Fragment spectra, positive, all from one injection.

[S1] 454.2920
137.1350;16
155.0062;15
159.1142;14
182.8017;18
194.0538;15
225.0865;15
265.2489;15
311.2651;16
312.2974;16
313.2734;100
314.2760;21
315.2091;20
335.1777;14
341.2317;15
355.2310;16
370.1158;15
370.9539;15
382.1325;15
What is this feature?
LPE 16:0, C21H44NO7P, [M+H]+; lysophosphatidylethanolamine by its class-specific fragments. Retention time: 6.3 min.
Assigned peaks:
  313.2734 C19H37O3+ (loss of C2H8NO4P)
  225.0865 C8H18O5P+

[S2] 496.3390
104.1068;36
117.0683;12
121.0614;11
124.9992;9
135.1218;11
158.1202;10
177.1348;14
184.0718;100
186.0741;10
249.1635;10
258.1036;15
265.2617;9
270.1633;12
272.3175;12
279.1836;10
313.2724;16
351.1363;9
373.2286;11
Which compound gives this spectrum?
[M+H]+ of LPC 16:0, C24H50NO7P (rule-based lipid annotation). Retention time: 6.3 min.
Assigned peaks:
  313.2724 C19H37O3+ (loss of C5H14NO4P)
  249.1635 C19H21+
  184.0718 C5H15NO4P+
  124.9992 C2H6O4P+
  117.0683 C9H9+
  104.1068 C5H14NO+

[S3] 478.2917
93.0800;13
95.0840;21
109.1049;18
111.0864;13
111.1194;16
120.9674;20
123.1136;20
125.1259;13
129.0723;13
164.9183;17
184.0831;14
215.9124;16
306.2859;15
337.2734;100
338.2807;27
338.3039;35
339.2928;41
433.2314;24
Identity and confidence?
LPE 18:2, C23H44NO7P, [M+H]+; lysophosphatidylethanolamine by its class-specific fragments. Retention time: 6.3 min.
Assigned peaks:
  433.2314 C21H38O7P+ (loss of C2H7N)
  338.3039 C21H40NO2+ (loss of C2H5O5P)
  338.2807 C17H41NO3P+ (loss of C6H4O4)
  337.2734 C21H37O3+ (loss of C2H8NO4P)
  120.9674 C2H2O4P+
  95.0840 C7H11+

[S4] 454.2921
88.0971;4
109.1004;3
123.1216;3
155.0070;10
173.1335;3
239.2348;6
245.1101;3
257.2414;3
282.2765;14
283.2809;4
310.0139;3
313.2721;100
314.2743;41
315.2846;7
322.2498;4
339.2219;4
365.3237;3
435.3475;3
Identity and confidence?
Level 3: LPE 16:0 | C21H44NO7P | [M+H]+. The spectrum gives chain length, not branching or attachment site. Retention time: 6.6 min.
Assigned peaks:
  313.2721 C19H37O3+ (loss of C2H8NO4P)
  282.2765 C18H36NO+ (loss of C3H9O6P)
  239.2348 C16H31O+

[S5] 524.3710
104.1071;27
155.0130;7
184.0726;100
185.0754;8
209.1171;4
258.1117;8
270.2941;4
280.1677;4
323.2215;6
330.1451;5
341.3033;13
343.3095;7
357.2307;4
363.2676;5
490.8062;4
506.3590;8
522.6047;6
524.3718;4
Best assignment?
Level 3: LPC 18:0 | C26H54NO7P | [M+H]+. The spectrum gives chain length, not branching or attachment site. Retention time: 7.0 min.
Assigned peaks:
  524.3718 C26H55NO7P+ (precursor)
  506.3590 C26H53NO6P+ (loss of H2O)
  341.3033 C21H41O3+ (loss of C5H14NO4P)
  209.1171 C12H17O3+
  184.0726 C5H15NO4P+
  104.1071 C5H14NO+

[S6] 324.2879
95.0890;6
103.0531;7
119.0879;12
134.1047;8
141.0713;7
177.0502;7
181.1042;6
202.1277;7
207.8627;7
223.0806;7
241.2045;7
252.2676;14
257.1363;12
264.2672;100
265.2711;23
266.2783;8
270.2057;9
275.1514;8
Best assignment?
Composition C20H38NO2+; not identified further. Retention time: 7.1 min.
Assigned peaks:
  264.2672 C18H34N+ (loss of C2H4O2)
  252.2676 C17H34N+ (loss of C3H4O2)
  103.0531 C8H7+

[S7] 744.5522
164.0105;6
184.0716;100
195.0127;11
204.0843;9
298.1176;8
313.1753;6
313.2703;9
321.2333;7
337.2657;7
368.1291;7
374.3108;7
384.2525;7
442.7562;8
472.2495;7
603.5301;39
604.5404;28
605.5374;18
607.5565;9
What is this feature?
Composition C41H79NO8P+; not identified further. Retention time: 7.4 min.
Assigned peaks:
  604.5404 C35H75NO4P+ (loss of C6H4O4)
  603.5301 C39H71O4+ (loss of C2H8NO4P)
  384.2525 C24H34NO3+
  313.2703 C19H37O3+
  313.1753 C13H30O6P+
  298.1176 C14H21NO4P+
  184.0716 C5H15NO4P+
  164.0105 C4H7NO4P+

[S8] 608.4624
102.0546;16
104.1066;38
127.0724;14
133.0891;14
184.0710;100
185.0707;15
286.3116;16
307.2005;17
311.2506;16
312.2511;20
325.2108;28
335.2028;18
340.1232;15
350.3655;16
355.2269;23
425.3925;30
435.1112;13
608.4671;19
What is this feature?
LPC 24:0, C32H66NO7P, [M+H]+; lysophosphatidylcholine by its class-specific fragments. Retention time: 7.6 min.
Assigned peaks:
  608.4671 C32H67NO7P+ (precursor)
  325.2108 C15H34O5P+
  312.2511 C18H34NO3+
  307.2005 C15H32O4P+
  184.0710 C9H12O4+•
  133.0891 C9H11N+•
  104.1066 C5H14NO+
  102.0546 C4H8NO2+

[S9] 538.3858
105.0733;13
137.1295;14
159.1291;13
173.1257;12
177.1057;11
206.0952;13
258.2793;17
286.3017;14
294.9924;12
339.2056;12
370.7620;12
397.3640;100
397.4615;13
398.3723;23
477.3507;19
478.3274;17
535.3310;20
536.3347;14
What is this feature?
Fragments are those of a lysophosphatidylethanolamine. Mass fits LPE 22:0, C27H56NO7P, as [M+H]+. Retention time: 8.1 min.
Assigned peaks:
  478.3274 C24H49NO6P+ (loss of C3H8O)
  397.3640 C25H49O3+ (loss of C2H8NO4P)
  258.2793 C16H36NO+

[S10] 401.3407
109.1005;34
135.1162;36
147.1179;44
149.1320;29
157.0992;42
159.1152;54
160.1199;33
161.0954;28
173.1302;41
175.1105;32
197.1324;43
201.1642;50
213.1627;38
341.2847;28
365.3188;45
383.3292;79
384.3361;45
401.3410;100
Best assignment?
Composition C27H45O2+; not identified further. Retention time: 9.1 min.
Assigned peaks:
  401.3410 C27H45O2+ (precursor)
  384.3361 C27H44O+•
  383.3292 C27H43O+ (loss of H2O)
  365.3188 C27H41+ (loss of 2 H2O)
  341.2847 C24H37O+ (loss of C3H8O)
  213.1627 C16H21+ (loss of C11H24O2)
  201.1642 C15H21+
  197.1324 C15H17+
  175.1105 C12H15O+
  161.0954 C11H13O+
  159.1152 C12H15+
  149.1320 C11H17+
  135.1162 C10H15+
  109.1005 C8H13+
Candidates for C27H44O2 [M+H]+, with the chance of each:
  alfacalcidol, C=C1C(=CC=C2CCCC3(C)C2CCC3C(C)CCCC(C)C)CC(O)CC1O: 0.30
  7-Oxocholesterol, CC(C)CCCC(C)C1CCC2C3C(=O)C=C4CC(O)CCC4(C)C3CCC12C: 0.15
  CC(C)CCCC(C)C1CCC2C3C(=O)C4OC45CCCCC5(C)C3CCC12C: 0.08
  CC(C)CCCC(C)C1C2OC2C2C3CC=C4CC(O)CCC4(C)C3CCC12C: 0.07
  something else: 0.40

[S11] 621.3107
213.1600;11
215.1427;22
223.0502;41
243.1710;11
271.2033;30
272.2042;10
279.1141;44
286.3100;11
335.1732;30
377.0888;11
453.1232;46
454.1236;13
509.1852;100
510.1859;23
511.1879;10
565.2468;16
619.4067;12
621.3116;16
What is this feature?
C33H51O7P2+; most likely C33H50O7P2 as [M+H]+. No structure assigned. Retention time: 9.3 min.
Assigned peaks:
  621.3116 C33H51O7P2+ (precursor)
  565.2468 C29H43O7P2+ (loss of C4H8)
  509.1852 C25H35O7P2+ (loss of C8H16)
  453.1232 C21H27O7P2+ (loss of C12H24)
  377.0888 C15H23O7P2+
  335.1732 C12H33O6P2+
  271.2033 C19H27O+
  215.1427 C15H19O+
Candidates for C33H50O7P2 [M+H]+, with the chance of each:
  CC(C)(C)c1ccc(OP2OCC3(CO2)COP(=O)(Oc2ccc(C(C)(C)C)cc2C(C)(C)C)OC3)c(C(C)(C)C)c1: 0.30
  CC(C)(C)c1ccc(OP2(=O)OCC3(CO2)COP(=O)(c2ccc(C(C)(C)C)cc2C(C)(C)C)OC3)c(C(C)(C)C)c1 (in silico): 0.04
  something else: 0.66

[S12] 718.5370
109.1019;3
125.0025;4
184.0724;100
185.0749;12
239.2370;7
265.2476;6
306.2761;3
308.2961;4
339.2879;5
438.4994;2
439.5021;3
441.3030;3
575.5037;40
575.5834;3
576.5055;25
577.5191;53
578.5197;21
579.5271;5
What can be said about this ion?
Composition C39H77NO8P+; not identified further. Retention time: 9.6 min.
Assigned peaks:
  577.5191 C37H69O4+ (loss of C2H8NO4P)
  576.5055 C33H71NO4P+ (loss of C6H6O4)
  575.5037 C37H67O4+ (loss of C2H10NO4P)
  339.2879 C21H39O3+
  239.2370 C16H31O+
  184.0724 C5H15NO4P+

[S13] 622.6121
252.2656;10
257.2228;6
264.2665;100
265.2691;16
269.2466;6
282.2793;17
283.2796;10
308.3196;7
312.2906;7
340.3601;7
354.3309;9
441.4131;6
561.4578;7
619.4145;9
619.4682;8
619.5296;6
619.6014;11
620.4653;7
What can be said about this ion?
Cer 18:1;O2/22:0, C40H79NO3, [M+H]+; ceramide by its class-specific fragments. Retention time: 10.1 min.
Assigned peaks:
  312.2906 C19H38NO2+
  282.2793 C18H36NO+
  269.2466 C17H33O2+
  264.2665 C18H34N+

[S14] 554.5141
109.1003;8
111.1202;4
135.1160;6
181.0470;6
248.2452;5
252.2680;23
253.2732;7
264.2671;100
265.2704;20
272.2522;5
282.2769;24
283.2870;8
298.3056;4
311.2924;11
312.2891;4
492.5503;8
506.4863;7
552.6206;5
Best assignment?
C34H68NO4+; most likely C34H67NO4 as [M+H]+. No structure assigned. Retention time: 10.8 min.
Assigned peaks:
  312.2891 C19H38NO2+
  311.2924 C20H39O2+
  282.2769 C18H36NO+
  264.2671 C18H34N+
  252.2680 C17H34N+
  135.1160 C10H15+
  109.1003 C8H13+

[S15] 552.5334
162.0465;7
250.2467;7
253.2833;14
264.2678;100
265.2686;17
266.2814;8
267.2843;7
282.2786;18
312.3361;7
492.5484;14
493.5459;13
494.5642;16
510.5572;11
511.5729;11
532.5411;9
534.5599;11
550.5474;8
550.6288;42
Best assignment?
ceramide; Cer 18:1;O2/17:0; C35H69NO3; [M+H]+. Double-bond positions are not determined. Retention time: 11.7 min.
Assigned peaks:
  282.2786 C18H36NO+
  266.2814 C18H36N+
  264.2678 C18H34N+

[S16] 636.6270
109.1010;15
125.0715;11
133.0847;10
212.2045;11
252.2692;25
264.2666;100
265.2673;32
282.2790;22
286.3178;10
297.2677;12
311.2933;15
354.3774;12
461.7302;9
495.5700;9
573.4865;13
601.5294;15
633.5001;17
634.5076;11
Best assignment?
ceramide; Cer 18:1;O2/23:0; C41H81NO3; [M+H]+. Retention time: 12.2 min.
Assigned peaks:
  311.2933 C20H39O2+
  282.2790 C18H36NO+
  264.2666 C18H34N+
  252.2692 C17H34N+
  109.1010 C8H13+

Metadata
Source: Homo sapiens
Instrument: maXis
This injection: dose: pH 8.5; clinical group: cystic fibrosis; treatment: culture in medium at set pH; material: cystic fibrosis sputum
Project: WinCF pH Experiment Dec 2015
